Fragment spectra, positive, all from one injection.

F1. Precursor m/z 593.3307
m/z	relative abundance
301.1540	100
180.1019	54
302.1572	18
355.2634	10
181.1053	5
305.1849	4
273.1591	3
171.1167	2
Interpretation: C33H45N4O6+; most likely C33H44N4O6 as [M+H]+. No structure assigned. Eluted at 5.3 min.
Structure candidates for C33H44N4O6 [M+H]+, most likely first: 45% Urobilinogen, CCC1=C(C)C(Cc2[nH]c(Cc3[nH]c(CC4NC(=O)C(C)=C4CC)c(C)c3CCC(=O)O)c(CCC(=O)O)c2C)NC1=O; 55% something else
Fragment ions: 180.1019 = C10H14NO2+; 301.1540 = C17H21N2O3+; 355.2634 = C24H35O2+

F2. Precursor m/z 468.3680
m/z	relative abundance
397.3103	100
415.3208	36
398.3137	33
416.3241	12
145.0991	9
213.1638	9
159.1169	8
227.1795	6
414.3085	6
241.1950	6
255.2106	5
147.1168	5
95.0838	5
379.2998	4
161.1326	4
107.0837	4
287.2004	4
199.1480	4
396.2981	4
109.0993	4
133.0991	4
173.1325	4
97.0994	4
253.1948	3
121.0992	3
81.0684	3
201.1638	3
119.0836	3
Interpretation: Putatively trihydroxycholestanoic acid (C27H46O5, [M+NH4]+): OC(=O)C(C)CCCC(C)C1CCC2C3C(O)CC4CC(O)CCC4(C)C3CC(O)C12C. Eluted at 5.0 min.
Fragment ions: 147.1168 = C11H15+; 159.1169 = C12H15+; 161.1326 = C12H17+; 173.1325 = C13H17+; 199.1480 = C15H19+; 201.1638 = C15H21+; 213.1638 = C16H21+; 227.1795 = C17H23+; 241.1950 = C18H25+; 253.1948 = C19H25+; 255.2106 = C19H27+; 379.2998 = C27H39O+ (loss of H11NO4); 397.3103 = C27H41O2+ (loss of H9NO3); 415.3208 = C27H43O3+ (loss of 2 H2O + NH3)

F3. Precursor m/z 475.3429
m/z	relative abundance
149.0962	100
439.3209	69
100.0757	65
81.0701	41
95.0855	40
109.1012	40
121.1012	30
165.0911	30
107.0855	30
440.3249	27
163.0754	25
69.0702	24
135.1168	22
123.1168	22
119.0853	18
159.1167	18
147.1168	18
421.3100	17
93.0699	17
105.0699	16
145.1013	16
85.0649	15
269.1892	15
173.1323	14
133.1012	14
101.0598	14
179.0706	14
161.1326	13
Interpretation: Ion formula C29H47O5+; adduct and structure open. This ion alone may not settle the call. Eluted at 5.2 min.
Fragment ions: 69.0702 = C5H9+; 81.0701 = C6H9+; 85.0649 = C5H9O+; 93.0699 = C7H9+; 95.0855 = C7H11+; 101.0598 = C5H9O2+; 105.0699 = C8H9+; 107.0855 = C8H11+; 109.1012 = C8H13+; 119.0853 = C9H11+; 123.1168 = C9H15+; 133.1012 = C10H13+; 135.1168 = C10H15+; 145.1013 = C11H13+; 147.1168 = C11H15+; 149.0962 = C10H13O+; 159.1167 = C12H15+; 161.1326 = C12H17+; 163.0754 = C10H11O2+; 165.0911 = C10H13O2+; 173.1323 = C13H17+; 179.0706 = C10H11O3+; 269.1892 = C19H25O+; 421.3100 = C29H41O2+ (loss of 3 H2O); 439.3209 = C29H43O3+ (loss of 2 H2O)

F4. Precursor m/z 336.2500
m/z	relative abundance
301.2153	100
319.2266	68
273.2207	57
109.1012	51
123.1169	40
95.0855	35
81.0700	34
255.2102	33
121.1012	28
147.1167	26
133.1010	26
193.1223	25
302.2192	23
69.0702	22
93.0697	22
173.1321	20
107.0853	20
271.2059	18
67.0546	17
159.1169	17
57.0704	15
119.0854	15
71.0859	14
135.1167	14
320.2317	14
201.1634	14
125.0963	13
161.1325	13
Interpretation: Ion formula C18H35NNaO3+; adduct and structure open. This ion alone may not settle the call. Eluted at 5.3 min.
Fragment ions: 57.0704 = C4H9+; 67.0546 = C5H7+; 69.0702 = C5H9+; 71.0859 = C5H11+; 81.0700 = C6H9+; 93.0697 = C7H9+; 95.0855 = C7H11+; 107.0853 = C8H11+; 109.1012 = C8H13+; 119.0854 = C9H11+; 123.1169 = C9H15+; 125.0963 = C8H13O+; 133.1010 = C10H13+; 135.1167 = C10H15+; 147.1167 = C11H15+ (loss of C7H20NNaO3); 159.1169 = C12H15+ (loss of C6H20NNaO3); 161.1325 = C12H17+ (loss of C6H18NNaO3); 173.1321 = C13H17+ (loss of C5H18NNaO3); 201.1634 = C15H21+ (loss of C3H14NNaO3); 273.2207 = C17H30NaO+ (loss of CH5NO2); 319.2266 = C18H32NaO3+ (loss of NH3)

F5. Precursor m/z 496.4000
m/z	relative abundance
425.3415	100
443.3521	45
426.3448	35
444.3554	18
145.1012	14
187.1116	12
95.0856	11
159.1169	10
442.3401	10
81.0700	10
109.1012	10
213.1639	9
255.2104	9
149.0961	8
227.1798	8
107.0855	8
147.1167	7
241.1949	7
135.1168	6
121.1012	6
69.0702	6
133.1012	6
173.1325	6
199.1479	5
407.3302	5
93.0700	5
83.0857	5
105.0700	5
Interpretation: C29H54NO5+; most likely C29H50O5 as [M+NH4]+. No structure assigned. Eluted at 5.3 min.
Fragment ions: 69.0702 = C5H9+; 81.0700 = C6H9+; 83.0857 = C6H11+; 93.0700 = C7H9+; 95.0856 = C7H11+; 105.0700 = C8H9+; 107.0855 = C8H11+; 109.1012 = C8H13+; 133.1012 = C10H13+; 135.1168 = C10H15+; 145.1012 = C11H13+; 147.1167 = C11H15+; 149.0961 = C10H13O+; 159.1169 = C12H15+; 173.1325 = C13H17+; 187.1116 = C13H15O+; 199.1479 = C15H19+; 213.1639 = C16H21+; 227.1798 = C17H23+; 241.1949 = C18H25+; 255.2104 = C19H27+; 407.3302 = C29H43O+ (loss of H11NO4); 425.3415 = C29H45O2+ (loss of H9NO3); 443.3521 = C29H47O3+ (loss of 2 H2O + NH3)

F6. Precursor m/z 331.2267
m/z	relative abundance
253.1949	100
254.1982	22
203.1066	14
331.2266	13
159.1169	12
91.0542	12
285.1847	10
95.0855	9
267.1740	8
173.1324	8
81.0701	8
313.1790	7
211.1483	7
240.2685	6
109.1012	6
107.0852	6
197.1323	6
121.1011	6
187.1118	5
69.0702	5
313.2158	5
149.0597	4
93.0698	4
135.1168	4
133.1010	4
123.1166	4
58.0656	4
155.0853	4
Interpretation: Ion formula C21H31O3+; adduct and structure open. Eluted at 5.2 min.
Fragment ions: 69.0702 = C5H9+; 81.0701 = C6H9+; 91.0542 = C7H7+; 93.0698 = C7H9+; 95.0855 = C7H11+; 107.0852 = C8H11+; 109.1012 = C8H13+; 135.1168 = C10H15+ (loss of C11H16O3); 149.0597 = C9H9O2+ (loss of C12H22O); 159.1169 = C12H15+ (loss of C9H16O3); 173.1324 = C13H17+ (loss of C8H14O3); 187.1118 = C13H15O+ (loss of C8H16O2); 197.1323 = C15H17+ (loss of C6H14O3); 203.1066 = C13H15O2+ (loss of C8H16O); 211.1483 = C16H19+ (loss of C5H12O3); 253.1949 = C19H25+ (loss of C2H6O3); 267.1740 = C19H23O+ (loss of C2H8O2); 285.1847 = C19H25O2+ (loss of C2H6O); 313.2158 = C21H29O2+ (loss of H2O); 331.2266 = precursor

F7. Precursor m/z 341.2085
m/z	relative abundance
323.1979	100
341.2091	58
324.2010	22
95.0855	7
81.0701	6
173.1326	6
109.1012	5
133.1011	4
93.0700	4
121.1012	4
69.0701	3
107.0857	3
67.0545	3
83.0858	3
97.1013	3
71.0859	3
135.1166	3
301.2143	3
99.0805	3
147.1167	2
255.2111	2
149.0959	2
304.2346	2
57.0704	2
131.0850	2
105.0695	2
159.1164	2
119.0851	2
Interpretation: Ion formula C20H30NaO3+; adduct and structure open. Eluted at 5.2 min.
Fragment ions: 81.0701 = C6H9+; 93.0700 = C7H9+; 95.0855 = C7H11+; 109.1012 = C8H13+; 133.1011 = C10H13+; 173.1326 = C13H17+ (loss of C7H13NaO3); 323.1979 = C20H28NaO2+ (loss of H2O); 341.2091 = precursor

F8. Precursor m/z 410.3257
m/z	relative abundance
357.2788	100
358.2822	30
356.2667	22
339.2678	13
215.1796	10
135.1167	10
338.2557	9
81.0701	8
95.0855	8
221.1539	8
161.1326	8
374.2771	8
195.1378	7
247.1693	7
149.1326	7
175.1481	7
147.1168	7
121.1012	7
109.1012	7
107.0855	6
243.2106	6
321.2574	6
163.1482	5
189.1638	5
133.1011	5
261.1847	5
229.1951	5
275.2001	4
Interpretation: Putatively Deoxycholic acid (C24H40O4, [M+NH4]+): C(CC(=O)O)C(C)C1CCC2C3CCC4CC(O)CCC4(C)C3CC(O)C12C The spectrum does not separate it from ChenoDeoxyCholic acid (CC(CCC(=O)O)C1CCC2C3C(O)CC4CC(O)CCC4(C)C3CCC12C). Eluted at 4.9 min.
Fragment ions: 81.0701 = C6H9+; 95.0855 = C7H11+; 107.0855 = C8H11+; 109.1012 = C8H13+; 133.1011 = C10H13+; 135.1167 = C10H15+; 147.1168 = C11H15+; 149.1326 = C11H17+; 161.1326 = C12H17+; 163.1482 = C12H19+; 175.1481 = C13H19+; 189.1638 = C14H21+; 195.1378 = C12H19O2+; 215.1796 = C16H23+ (loss of C8H21NO4); 221.1539 = C14H21O2+ (loss of C10H23NO2); 321.2574 = C24H33+ (loss of H11NO4); 339.2678 = C24H35O+ (loss of H9NO3); 357.2788 = C24H37O2+ (loss of 2 H2O + NH3)

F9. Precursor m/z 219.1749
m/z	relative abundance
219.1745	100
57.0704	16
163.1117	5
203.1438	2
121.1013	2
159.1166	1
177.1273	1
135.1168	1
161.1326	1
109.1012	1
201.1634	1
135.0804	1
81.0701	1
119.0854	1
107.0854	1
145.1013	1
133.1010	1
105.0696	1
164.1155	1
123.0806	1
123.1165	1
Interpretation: Ion formula C15H23O+; adduct and structure open. Eluted at 5.3 min.
Fragment ions: 57.0704 = C4H9+ (loss of C11H14O); 81.0701 = C6H9+ (loss of C9H14O); 105.0696 = C8H9+ (loss of C7H14O); 107.0854 = C8H11+ (loss of C7H12O); 109.1012 = C8H13+ (loss of C7H10O); 119.0854 = C9H11+ (loss of C6H12O); 123.0806 = C8H11O+ (loss of C7H12); 123.1165 = C9H15+ (loss of C6H8O); 133.1010 = C10H13+ (loss of C5H10O); 135.0804 = C9H11O+ (loss of C6H12); 135.1168 = C10H15+ (loss of C5H8O); 145.1013 = C11H13+ (loss of C4H10O); 159.1166 = C12H15+ (loss of C3H8O); 161.1326 = C12H17+ (loss of C3H6O); 163.1117 = C11H15O+ (loss of C4H8); 177.1273 = C12H17O+ (loss of C3H6); 201.1634 = C15H21+ (loss of H2O); 203.1438 = C14H19O+ (loss of CH4); 219.1745 = precursor

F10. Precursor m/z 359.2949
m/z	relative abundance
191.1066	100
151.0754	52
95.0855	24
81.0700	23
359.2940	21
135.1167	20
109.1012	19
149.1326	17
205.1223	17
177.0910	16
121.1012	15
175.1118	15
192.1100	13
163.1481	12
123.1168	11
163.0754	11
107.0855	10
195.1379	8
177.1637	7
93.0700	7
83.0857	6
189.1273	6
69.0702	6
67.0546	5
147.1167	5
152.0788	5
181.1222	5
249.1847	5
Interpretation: Ion formula C24H39O2+; adduct and structure open. Eluted at 5.3 min.
Fragment ions: 67.0546 = C5H7+; 69.0702 = C5H9+; 81.0700 = C6H9+; 83.0857 = C6H11+; 93.0700 = C7H9+; 95.0855 = C7H11+; 107.0855 = C8H11+; 109.1012 = C8H13+; 123.1168 = C9H15+; 135.1167 = C10H15+; 147.1167 = C11H15+; 149.1326 = C11H17+; 151.0754 = C9H11O2+; 163.0754 = C10H11O2+ (loss of C14H28); 163.1481 = C12H19+ (loss of C12H20O2); 175.1118 = C12H15O+ (loss of C12H24O); 177.0910 = C11H13O2+ (loss of C13H26); 177.1637 = C13H21+ (loss of C11H18O2); 181.1222 = C11H17O2+ (loss of C13H22); 189.1273 = C13H17O+ (loss of C11H22O); 191.1066 = C12H15O2+ (loss of C12H24); 195.1379 = C12H19O2+ (loss of C12H20); 205.1223 = C13H17O2+ (loss of C11H22); 249.1847 = C16H25O2+ (loss of C8H14); 359.2940 = precursor

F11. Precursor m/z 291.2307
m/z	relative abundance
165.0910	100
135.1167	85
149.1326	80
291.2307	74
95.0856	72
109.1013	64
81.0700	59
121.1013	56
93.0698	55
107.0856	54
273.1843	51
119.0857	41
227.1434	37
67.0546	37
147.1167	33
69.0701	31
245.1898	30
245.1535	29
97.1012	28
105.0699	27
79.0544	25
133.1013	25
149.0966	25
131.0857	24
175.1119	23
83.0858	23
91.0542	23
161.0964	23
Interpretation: Ion formula C19H31O2+; adduct and structure open. Eluted at 5.0 min.
Fragment ions: 67.0546 = C5H7+; 69.0701 = C5H9+; 79.0544 = C6H7+; 81.0700 = C6H9+; 83.0858 = C6H11+; 91.0542 = C7H7+; 93.0698 = C7H9+ (loss of C12H22O2); 95.0856 = C7H11+ (loss of C12H20O2); 97.1012 = C7H13+ (loss of C12H18O2); 105.0699 = C8H9+ (loss of C11H22O2); 107.0856 = C8H11+ (loss of C11H20O2); 109.1013 = C8H13+ (loss of C11H18O2); 119.0857 = C9H11+ (loss of C10H20O2); 131.0857 = C10H11+ (loss of C9H20O2); 133.1013 = C10H13+ (loss of C9H18O2); 135.1167 = C10H15+ (loss of C9H16O2); 147.1167 = C11H15+ (loss of C8H16O2); 149.0966 = C10H13O+ (loss of C9H18O); 149.1326 = C11H17+ (loss of C8H14O2); 161.0964 = C11H13O+ (loss of C8H18O); 165.0910 = C10H13O2+ (loss of C9H18); 175.1119 = C12H15O+ (loss of C7H16O); 245.1898 = C17H25O+ (loss of C2H6O); 291.2307 = precursor

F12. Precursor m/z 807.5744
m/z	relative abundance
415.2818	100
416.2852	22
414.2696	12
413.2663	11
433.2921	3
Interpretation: Ion formula C48H80NaO8+; adduct and structure open. Likely class: Steroids and steroid derivatives. Eluted at 5.0 min.

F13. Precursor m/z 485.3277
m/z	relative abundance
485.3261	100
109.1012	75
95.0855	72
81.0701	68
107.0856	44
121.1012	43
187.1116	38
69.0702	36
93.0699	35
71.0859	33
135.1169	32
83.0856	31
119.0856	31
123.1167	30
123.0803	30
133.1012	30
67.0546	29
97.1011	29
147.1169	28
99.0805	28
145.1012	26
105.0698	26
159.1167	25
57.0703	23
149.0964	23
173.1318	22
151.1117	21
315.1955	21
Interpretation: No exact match. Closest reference: alisol A 24-acetate, CC(=O)OC(C(O)CC(C)C1=C2CC(O)C3C4(C)CCC(=O)C(C)(C)C4CCC3(C)C2(C)CC1)C(C)(C)O ([M+H-H2O]+ 515.3731), shifted by -30.0470 (-C2H6). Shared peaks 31, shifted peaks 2. Ion formula C30H45O5+. The formula is firmer than the structure. Eluted at 5.1 min.
Fragment ions: 67.0546 = C5H7+; 69.0702 = C5H9+; 81.0701 = C6H9+; 93.0699 = C7H9+; 95.0855 = C7H11+; 105.0698 = C8H9+; 107.0856 = C8H11+; 109.1012 = C8H13+; 119.0856 = C9H11+; 123.0803 = C8H11O+; 123.1167 = C9H15+; 133.1012 = C10H13+; 135.1169 = C10H15+; 145.1012 = C11H13+; 147.1169 = C11H15+; 149.0964 = C10H13O+; 151.1117 = C10H15O+; 159.1167 = C12H15+; 173.1318 = C13H17+; 485.3261 = precursor

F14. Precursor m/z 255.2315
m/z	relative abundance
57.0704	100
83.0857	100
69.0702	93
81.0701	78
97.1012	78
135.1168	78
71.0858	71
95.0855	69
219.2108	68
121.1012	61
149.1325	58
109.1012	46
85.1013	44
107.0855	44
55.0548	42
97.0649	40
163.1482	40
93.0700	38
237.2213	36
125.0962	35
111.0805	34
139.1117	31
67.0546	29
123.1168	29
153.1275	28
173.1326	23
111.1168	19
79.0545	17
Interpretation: Ion formula C16H31O2+; adduct and structure open. Eluted at 5.1 min.
Fragment ions: 55.0548 = C4H7+; 57.0704 = C4H9+ (loss of C12H22O2); 67.0546 = C5H7+ (loss of C11H24O2); 69.0702 = C5H9+ (loss of C11H22O2); 71.0858 = C5H11+ (loss of C11H20O2); 79.0545 = C6H7+ (loss of C10H24O2); 81.0701 = C6H9+ (loss of C10H22O2); 83.0857 = C6H11+ (loss of C10H20O2); 85.1013 = C6H13+ (loss of C10H18O2); 93.0700 = C7H9+ (loss of C9H22O2); 95.0855 = C7H11+ (loss of C9H20O2); 97.0649 = C6H9O+ (loss of C10H22O); 97.1012 = C7H13+ (loss of C9H18O2); 107.0855 = C8H11+ (loss of C8H20O2); 109.1012 = C8H13+ (loss of C8H18O2); 111.0805 = C7H11O+ (loss of C9H20O); 111.1168 = C8H15+ (loss of C8H16O2); 123.1168 = C9H15+ (loss of C7H16O2); 125.0962 = C8H13O+ (loss of C8H18O); 135.1168 = C10H15+ (loss of C6H16O2); 139.1117 = C9H15O+ (loss of C7H16O); 153.1275 = C10H17O+ (loss of C6H14O); 219.2108 = C16H27+ (loss of 2 H2O); 237.2213 = C16H29O+ (loss of H2O)

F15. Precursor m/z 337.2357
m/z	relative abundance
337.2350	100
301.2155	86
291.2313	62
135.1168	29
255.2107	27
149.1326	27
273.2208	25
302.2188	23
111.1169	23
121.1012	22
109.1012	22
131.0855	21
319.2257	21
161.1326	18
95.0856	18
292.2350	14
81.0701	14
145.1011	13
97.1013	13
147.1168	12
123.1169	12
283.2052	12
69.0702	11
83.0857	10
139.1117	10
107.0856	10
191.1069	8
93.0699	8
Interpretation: C20H33O4+; most likely C20H32O4 as [M+H]+. No structure assigned. Eluted at 4.9 min.
Fragment ions: 69.0702 = C5H9+; 81.0701 = C6H9+; 83.0857 = C6H11+; 93.0699 = C7H9+; 95.0856 = C7H11+; 97.1013 = C7H13+; 107.0856 = C8H11+; 109.1012 = C8H13+; 111.1169 = C8H15+; 123.1169 = C9H15+; 131.0855 = C10H11+; 135.1168 = C10H15+; 139.1117 = C9H15O+ (loss of C11H18O3); 145.1011 = C11H13+ (loss of C9H20O4); 147.1168 = C11H15+ (loss of C9H18O4); 149.1326 = C11H17+ (loss of C9H16O4); 161.1326 = C12H17+ (loss of C8H16O4); 191.1069 = C12H15O2+ (loss of C8H18O2); 255.2107 = C19H27+ (loss of CH6O4); 273.2208 = C19H29O+ (loss of CH2O2 + H2O); 283.2052 = C20H27O+ (loss of 3 H2O); 291.2313 = C19H31O2+ (loss of CH2O2); 301.2155 = C20H29O2+ (loss of 2 H2O); 319.2257 = C20H31O3+ (loss of H2O); 337.2350 = precursor

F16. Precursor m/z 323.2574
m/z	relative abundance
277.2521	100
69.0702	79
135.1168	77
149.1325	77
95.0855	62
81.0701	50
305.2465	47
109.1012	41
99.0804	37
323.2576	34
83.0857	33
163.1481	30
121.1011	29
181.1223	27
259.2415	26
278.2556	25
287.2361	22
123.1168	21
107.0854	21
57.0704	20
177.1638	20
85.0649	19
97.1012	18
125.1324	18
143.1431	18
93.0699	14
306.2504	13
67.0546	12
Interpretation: C20H35O3+; most likely C20H34O3 as [M+H]+. No structure assigned. Eluted at 5.1 min.
Structure candidates for C20H34O3 [M+H]+, most likely first: 13% Imbricatolic Acid, C=C1CCC2C(C)(C(=O)O)CCCC2(C)C1CCC(C)CCO; 87% something else
Fragment ions: 57.0704 = C4H9+; 67.0546 = C5H7+; 69.0702 = C5H9+; 81.0701 = C6H9+; 83.0857 = C6H11+; 85.0649 = C5H9O+; 93.0699 = C7H9+; 95.0855 = C7H11+; 97.1012 = C7H13+; 99.0804 = C6H11O+; 107.0854 = C8H11+; 109.1012 = C8H13+; 123.1168 = C9H15+; 125.1324 = C9H17+ (loss of C11H18O3); 135.1168 = C10H15+ (loss of C10H20O3); 143.1431 = C9H19O+ (loss of C11H16O2); 149.1325 = C11H17+ (loss of C9H18O3); 163.1481 = C12H19+ (loss of C8H16O3); 177.1638 = C13H21+ (loss of C7H14O3); 181.1223 = C11H17O2+ (loss of C9H18O); 259.2415 = C19H31+ (loss of CH2O2 + H2O); 277.2521 = C19H33O+ (loss of CH2O2); 287.2361 = C20H31O+ (loss of 2 H2O); 305.2465 = C20H33O2+ (loss of H2O); 323.2576 = precursor

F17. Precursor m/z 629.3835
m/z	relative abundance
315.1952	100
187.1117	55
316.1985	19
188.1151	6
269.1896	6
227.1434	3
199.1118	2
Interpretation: Ion formula C40H53O6+; adduct and structure open. Likely class: Prenol lipids. Eluted at 5.1 min.
Fragment ions: 187.1117 = C13H15O+; 269.1896 = C19H25O+; 315.1952 = C20H27O3+

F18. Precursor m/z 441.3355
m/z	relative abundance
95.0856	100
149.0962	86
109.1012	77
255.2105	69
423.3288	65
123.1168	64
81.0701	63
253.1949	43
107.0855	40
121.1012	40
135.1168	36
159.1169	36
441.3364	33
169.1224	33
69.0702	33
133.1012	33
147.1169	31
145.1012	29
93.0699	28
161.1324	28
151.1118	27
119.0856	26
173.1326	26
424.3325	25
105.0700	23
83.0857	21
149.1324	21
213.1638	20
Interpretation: Ion formula C29H45O3+; adduct and structure open. Eluted at 5.1 min.
Fragment ions: 69.0702 = C5H9+; 81.0701 = C6H9+; 83.0857 = C6H11+; 93.0699 = C7H9+; 95.0856 = C7H11+; 105.0700 = C8H9+; 107.0855 = C8H11+; 109.1012 = C8H13+; 119.0856 = C9H11+; 123.1168 = C9H15+; 133.1012 = C10H13+; 135.1168 = C10H15+; 145.1012 = C11H13+; 147.1169 = C11H15+; 149.0962 = C10H13O+; 149.1324 = C11H17+; 151.1118 = C10H15O+; 159.1169 = C12H15+; 161.1324 = C12H17+; 169.1224 = C10H17O2+; 173.1326 = C13H17+; 213.1638 = C16H21+; 253.1949 = C19H25+ (loss of C10H20O3); 255.2105 = C19H27+ (loss of C10H18O3); 441.3364 = precursor

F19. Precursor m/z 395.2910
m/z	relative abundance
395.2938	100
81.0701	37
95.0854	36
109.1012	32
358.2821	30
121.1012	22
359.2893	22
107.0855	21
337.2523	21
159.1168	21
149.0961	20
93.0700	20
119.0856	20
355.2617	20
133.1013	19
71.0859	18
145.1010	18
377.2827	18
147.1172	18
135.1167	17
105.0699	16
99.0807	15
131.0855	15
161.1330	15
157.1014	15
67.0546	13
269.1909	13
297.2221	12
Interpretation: Ion formula C27H39O2+; adduct and structure open. Eluted at 5.0 min.
Fragment ions: 67.0546 = C5H7+; 71.0859 = C5H11+; 81.0701 = C6H9+; 93.0700 = C7H9+; 95.0854 = C7H11+; 99.0807 = C6H11O+; 105.0699 = C8H9+; 107.0855 = C8H11+; 109.1012 = C8H13+; 119.0856 = C9H11+; 131.0855 = C10H11+; 133.1013 = C10H13+; 135.1167 = C10H15+; 145.1010 = C11H13+; 147.1172 = C11H15+; 149.0961 = C10H13O+; 157.1014 = C12H13+; 159.1168 = C12H15+; 161.1330 = C12H17+; 269.1909 = C19H25O+ (loss of C8H14O); 297.2221 = C21H29O+ (loss of C6H10O); 337.2523 = C24H33O+ (loss of C3H6O); 355.2617 = C24H35O2+ (loss of C3H4); 377.2827 = C27H37O+ (loss of H2O); 395.2938 = precursor

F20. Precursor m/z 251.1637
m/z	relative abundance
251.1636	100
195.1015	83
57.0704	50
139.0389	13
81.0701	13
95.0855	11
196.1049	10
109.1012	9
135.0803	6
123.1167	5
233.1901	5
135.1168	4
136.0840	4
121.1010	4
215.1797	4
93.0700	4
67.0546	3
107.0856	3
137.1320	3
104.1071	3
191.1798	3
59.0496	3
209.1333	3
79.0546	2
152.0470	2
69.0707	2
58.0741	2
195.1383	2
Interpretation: C15H23O3+; most likely C15H22O3 as [M+H]+. No structure assigned. Eluted at 4.9 min.
Structure candidates for C15H22O3 [M+H]+, most likely first: 15% 3,5-Di-Tert-Butyl-4-Hydroxybenzoic Acid, CC(C)(C)c1cc(C(=O)O)cc(C(C)(C)C)c1O; 85% something else
Fragment ions: 57.0704 = C4H9+ (loss of C11H14O3); 67.0546 = C5H7+ (loss of C10H16O3); 81.0701 = C6H9+ (loss of C9H14O3); 93.0700 = C7H9+ (loss of C8H14O3); 95.0855 = C7H11+ (loss of C8H12O3); 107.0856 = C8H11+ (loss of C7H12O3); 109.1012 = C8H13+ (loss of C7H10O3); 123.1167 = C9H15+ (loss of C6H8O3); 135.0803 = C9H11O+ (loss of C6H12O2); 135.1168 = C10H15+ (loss of C5H8O3); 139.0389 = C7H7O3+ (loss of C8H16); 195.1015 = C11H15O3+ (loss of C4H8); 251.1636 = precursor

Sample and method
Organism: Rattus norvegicus
MS platform: Q Exactive
Study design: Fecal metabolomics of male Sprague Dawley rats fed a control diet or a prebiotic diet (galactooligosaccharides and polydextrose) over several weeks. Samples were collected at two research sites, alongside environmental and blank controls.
Material: feces
Study: ONR RatStudy
Keywords: Sleep Deprivation
MassIVE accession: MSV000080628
